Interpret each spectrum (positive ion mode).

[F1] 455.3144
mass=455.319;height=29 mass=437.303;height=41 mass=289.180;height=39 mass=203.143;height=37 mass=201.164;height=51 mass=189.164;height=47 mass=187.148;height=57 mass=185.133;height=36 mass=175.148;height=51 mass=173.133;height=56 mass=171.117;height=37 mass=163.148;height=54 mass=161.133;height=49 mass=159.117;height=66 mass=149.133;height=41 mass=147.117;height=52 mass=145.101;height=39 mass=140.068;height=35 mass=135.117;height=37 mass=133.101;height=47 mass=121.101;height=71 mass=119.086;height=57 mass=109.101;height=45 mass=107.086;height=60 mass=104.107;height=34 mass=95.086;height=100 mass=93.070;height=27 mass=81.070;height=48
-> Fragments: 159.117 C12H15+, 121.101 C9H13+, 95.086 C7H11+. Composition C29H43O4+; not identified further. May be an in-source fragment. (p = 1.00). It comes off at 5.0 min.

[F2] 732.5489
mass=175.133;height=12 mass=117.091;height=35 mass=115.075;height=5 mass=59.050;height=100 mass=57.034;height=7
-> Main product ions: 175.133 C9H19O3+, 117.091 C6H13O2+, 115.075 C6H11O2+, 59.050 C3H7O+, 57.034 C3H5O+. C36H74O13, seen as [M+NH4]+; assigned to PPG (12), CC(O)COC(C)COC(C)COC(C)COC(C)COC(C)COC(C)COC(C)COC(C)COC(C)COC(C)COC(C)CO. Class: Organooxygen compounds. (p = 0.95). It comes off at 5.0 min.
Ranked candidates for C36H74O13 [M+NH4]+: PPG (12), CC(O)COC(C)COC(C)COC(C)COC(C)COC(C)COC(C)COC(C)COC(C)COC(C)COC(C)COC(C)CO 95%; not listed 5%

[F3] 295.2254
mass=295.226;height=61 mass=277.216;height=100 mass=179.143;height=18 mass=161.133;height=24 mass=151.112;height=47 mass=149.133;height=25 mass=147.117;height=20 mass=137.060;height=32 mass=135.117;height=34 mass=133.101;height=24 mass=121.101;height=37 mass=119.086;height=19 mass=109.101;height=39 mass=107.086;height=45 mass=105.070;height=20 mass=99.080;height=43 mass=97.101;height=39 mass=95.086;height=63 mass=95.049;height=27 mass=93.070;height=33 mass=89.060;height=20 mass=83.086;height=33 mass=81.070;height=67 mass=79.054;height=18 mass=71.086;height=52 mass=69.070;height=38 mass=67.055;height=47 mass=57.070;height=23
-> Main product ions: 277.216 C18H29O2+, 151.112 C10H15O+, 95.086 C7H11+, 81.070 C6H9+, 71.086 C5H11+, 67.055 C5H7+. Composition C18H31O3+; not identified further. (p = 1.00). It comes off at 5.1 min.

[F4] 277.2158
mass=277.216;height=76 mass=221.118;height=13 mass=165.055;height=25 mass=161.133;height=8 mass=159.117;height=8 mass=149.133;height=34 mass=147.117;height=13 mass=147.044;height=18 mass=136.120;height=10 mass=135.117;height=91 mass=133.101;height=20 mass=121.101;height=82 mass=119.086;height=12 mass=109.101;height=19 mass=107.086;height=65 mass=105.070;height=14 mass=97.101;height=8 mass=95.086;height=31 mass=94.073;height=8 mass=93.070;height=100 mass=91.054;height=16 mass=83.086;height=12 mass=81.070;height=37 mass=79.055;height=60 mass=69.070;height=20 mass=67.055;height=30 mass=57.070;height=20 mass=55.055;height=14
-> Peaks explained: 135.117 C10H15+, 121.101 C9H13+, 107.086 C8H11+, 93.070 C7H9+, 81.070 C6H9+, 79.055 C6H7+. Composition C18H29O2+; not identified further. Class: Fatty Acyls. (p = 1.00). It comes off at 5.1 min.

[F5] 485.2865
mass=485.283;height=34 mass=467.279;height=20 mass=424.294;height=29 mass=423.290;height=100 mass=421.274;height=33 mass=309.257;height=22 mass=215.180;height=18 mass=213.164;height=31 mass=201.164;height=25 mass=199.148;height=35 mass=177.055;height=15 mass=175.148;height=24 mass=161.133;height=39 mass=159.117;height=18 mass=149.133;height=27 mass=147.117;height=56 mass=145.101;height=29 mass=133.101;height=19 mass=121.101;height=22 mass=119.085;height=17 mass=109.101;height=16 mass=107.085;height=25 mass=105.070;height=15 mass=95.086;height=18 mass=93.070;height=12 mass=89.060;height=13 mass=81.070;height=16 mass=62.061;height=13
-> Main product ions: 423.290 C28H39O3+, 147.117 C11H15+. Composition C29H41O6+; not identified further. (p = 0.98). It comes off at 5.1 min.

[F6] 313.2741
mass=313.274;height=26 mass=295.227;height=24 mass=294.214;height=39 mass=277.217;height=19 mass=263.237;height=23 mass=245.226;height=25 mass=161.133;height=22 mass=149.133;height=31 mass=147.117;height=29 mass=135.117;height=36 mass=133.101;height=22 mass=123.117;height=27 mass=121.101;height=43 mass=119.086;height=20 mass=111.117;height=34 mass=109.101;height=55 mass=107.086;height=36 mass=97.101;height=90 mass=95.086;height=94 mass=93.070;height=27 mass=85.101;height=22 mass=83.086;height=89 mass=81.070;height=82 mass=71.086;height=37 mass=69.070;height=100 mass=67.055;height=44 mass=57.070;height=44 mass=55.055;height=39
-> Assigned ions: 95.086 C7H11+, 69.070 C5H9+. Composition C19H37O3+; not identified further. Class: Fatty Acyls. (p = 1.00). It comes off at 5.1 min.

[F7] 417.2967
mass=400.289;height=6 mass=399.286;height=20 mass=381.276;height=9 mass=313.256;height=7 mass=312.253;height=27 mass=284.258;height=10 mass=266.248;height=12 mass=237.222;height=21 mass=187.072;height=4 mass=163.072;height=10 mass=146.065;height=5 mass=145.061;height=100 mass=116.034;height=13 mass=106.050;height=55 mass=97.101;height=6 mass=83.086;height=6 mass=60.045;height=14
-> Fragment formulas: 312.253 C18H34NO3+, 237.222 C16H29O+, 145.061 C5H9N2O3+, 106.050 C3H8NO3+. Ion C21H41N2O6+, likely [M+H]+ of C21H40N2O6; structure open. Class: Carboxylic acids and derivatives. (p = 1.00). It comes off at 5.1 min.
Ranked candidates for C21H40N2O6 [M+H]+: CCCCCCCCCCCCCC(O)CC(=O)NCC(=O)NC(CO)C(=O)O (in silico) 15%; CC(C)CCCCCCCCCCC(O)CC(=O)NCC(=O)NC(CO)C(=O)O (in silico) 6%; not listed 79%

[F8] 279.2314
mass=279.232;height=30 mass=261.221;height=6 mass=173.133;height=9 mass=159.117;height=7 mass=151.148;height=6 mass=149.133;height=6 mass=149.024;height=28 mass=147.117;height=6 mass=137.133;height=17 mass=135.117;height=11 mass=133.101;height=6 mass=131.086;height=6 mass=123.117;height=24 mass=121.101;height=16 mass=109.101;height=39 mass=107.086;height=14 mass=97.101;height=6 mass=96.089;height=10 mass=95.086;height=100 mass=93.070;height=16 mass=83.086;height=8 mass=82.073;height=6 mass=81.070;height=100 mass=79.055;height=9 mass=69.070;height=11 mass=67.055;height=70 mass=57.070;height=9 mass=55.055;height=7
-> Main product ions: 109.101 C8H13+, 95.086 C7H11+, 81.070 C6H9+, 67.055 C5H7+. Composition C18H31O2+; not identified further. Class: Fatty Acyls. (p = 1.00). It comes off at 5.1 min.

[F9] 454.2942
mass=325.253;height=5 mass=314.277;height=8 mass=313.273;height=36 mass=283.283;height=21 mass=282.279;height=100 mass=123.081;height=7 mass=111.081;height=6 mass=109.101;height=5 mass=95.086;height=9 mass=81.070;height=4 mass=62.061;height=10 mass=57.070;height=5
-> Assigned ions: 313.273 C19H37O3+, 282.279 C18H36NO+. Fragments are those of a lysophosphatidylethanolamine. Mass fits LPE 16:0, C21H44NO7P, as [M+H]+. Branching and the place of the chain on the backbone are not determined. It comes off at 5.1 min.

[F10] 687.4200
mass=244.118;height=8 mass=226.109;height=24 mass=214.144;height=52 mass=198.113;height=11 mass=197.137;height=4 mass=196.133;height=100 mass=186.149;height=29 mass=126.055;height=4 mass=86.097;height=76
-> Main product ions: 196.133 C11H18NO2+, 86.097 C5H12N+. Ion C33H59N4O11+, likely [M+NH4]+ of C33H55N3O11; structure open. Class: Peptidomimetics. (p = 0.92). It comes off at 5.1 min.
Ranked candidates for C33H55N3O11 [M+NH4]+: CC(C)C1OC(=O)C(C(C)C)N(C)C(=O)C(C(C)C)OC(=O)C(C(C)C(=O)O)N(C)C(=O)C(C(C)C)OC(=O)C(C(C)C)N(C)C1=O (in silico) 20%; CC(C)C1OC(=O)C(C(C)C)N(C)C(=O)C(C(C)C)OC(=O)C(C(C)C)N(C)C(=O)C(C(C)C(=O)O)OC(=O)C(C(C)C)N(C)C1=O (in silico) 3%; not listed 77%

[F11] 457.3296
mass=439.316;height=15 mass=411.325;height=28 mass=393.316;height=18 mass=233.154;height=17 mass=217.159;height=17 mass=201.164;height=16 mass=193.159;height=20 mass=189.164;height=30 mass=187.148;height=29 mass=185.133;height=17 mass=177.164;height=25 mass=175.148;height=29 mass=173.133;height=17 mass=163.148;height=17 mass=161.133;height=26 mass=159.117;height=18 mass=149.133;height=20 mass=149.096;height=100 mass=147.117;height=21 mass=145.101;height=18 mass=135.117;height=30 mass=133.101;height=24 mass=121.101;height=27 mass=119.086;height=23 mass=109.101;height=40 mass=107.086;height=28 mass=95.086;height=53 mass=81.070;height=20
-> Assigned ions: 189.164 C14H21+, 175.148 C13H19+, 149.096 C10H13O+, 135.117 C10H15+, 109.101 C8H13+, 95.086 C7H11+. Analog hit: Betulonic acid | C=C(C)C1CCC2(C(=O)O)CCC3(C)C(CCC4C5(C)CCC(=O)C(C)(C)C5CCC43C)C12 | [M+H]+ | delta +1.9793 | +O -CH2. Likely C29H44O4, observed as [M+H]+. The scaffold is a hypothesis. It comes off at 5.1 min.

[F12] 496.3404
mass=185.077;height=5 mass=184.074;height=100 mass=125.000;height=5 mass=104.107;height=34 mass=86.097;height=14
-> Main product ions: 184.074 C5H15NO4P+, 104.107 C5H14NO+. Level 3: LPC 16:0 | C24H50NO7P | [M+H]+. Branching and the place of the chain on the backbone are not determined. It comes off at 5.1 min.

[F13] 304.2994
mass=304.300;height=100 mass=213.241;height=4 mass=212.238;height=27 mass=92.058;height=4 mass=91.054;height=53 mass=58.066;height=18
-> Fragments: 212.238 C14H30N+, 91.054 C7H7+. [M]+ of C21H38N: Benzododecinium, CCCCCCCCCCCC[N+](C)(C)Cc1ccccc1, or an isomer much like it. Class: Benzene and substituted derivatives. (p = 0.96). It comes off at 5.1 min.
Ranked candidates for C21H38N [M]+: Benzododecinium, CCCCCCCCCCCC[N+](C)(C)Cc1ccccc1 96%; not listed 4%

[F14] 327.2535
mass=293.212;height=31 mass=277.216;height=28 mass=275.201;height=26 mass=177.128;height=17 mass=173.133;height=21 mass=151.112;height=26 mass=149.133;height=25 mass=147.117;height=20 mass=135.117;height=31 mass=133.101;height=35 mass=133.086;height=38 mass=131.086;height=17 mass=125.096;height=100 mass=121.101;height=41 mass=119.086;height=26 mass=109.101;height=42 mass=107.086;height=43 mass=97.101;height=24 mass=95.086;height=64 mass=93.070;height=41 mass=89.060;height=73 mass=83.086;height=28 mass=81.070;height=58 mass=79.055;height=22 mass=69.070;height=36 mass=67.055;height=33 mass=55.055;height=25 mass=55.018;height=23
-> Main product ions: 125.096 C8H13O+, 109.101 C8H13+, 107.086 C8H11+, 95.086 C7H11+, 93.070 C7H9+, 81.070 C6H9+. Level 3: related to FA 18:1;O2, with +C (+12.0000 Da). So [M+H]+ of C19H34O4. The scaffold is a hypothesis. It comes off at 5.1 min.

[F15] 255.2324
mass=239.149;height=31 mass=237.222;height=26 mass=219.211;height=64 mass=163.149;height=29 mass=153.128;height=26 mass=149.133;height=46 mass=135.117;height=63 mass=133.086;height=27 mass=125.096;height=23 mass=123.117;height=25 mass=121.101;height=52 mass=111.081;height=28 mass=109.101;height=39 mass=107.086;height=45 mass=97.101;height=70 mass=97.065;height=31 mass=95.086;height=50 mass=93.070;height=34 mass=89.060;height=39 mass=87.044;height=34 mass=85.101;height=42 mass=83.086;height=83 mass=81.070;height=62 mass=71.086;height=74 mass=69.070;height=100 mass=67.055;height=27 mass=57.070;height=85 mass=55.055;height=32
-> Composition C16H31O2+; not identified further. (p = 1.00). It comes off at 5.2 min.

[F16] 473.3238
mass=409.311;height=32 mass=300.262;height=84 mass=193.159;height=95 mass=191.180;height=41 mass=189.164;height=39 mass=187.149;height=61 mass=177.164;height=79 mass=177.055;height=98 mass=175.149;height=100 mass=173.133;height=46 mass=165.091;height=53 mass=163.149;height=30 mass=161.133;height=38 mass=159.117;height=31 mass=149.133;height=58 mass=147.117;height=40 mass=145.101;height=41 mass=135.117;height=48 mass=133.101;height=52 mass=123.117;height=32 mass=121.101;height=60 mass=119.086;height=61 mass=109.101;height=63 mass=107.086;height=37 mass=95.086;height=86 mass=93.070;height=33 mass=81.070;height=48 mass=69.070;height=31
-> Peaks explained: 193.159 C13H21O+, 177.164 C13H21+, 177.055 C10H9O3+, 175.149 C13H19+, 109.101 C8H13+, 95.086 C7H11+. Ion C29H45O5+, likely [M+H]+ of C29H44O5; structure open. (p = 0.91). It comes off at 5.2 min.

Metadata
Organism or sample type: Mus musculus
MS platform: QExactive
Material: feces
Strain: DBA/2J
Time: 1 week
Title: Mouse Paroxetine administration
Accession: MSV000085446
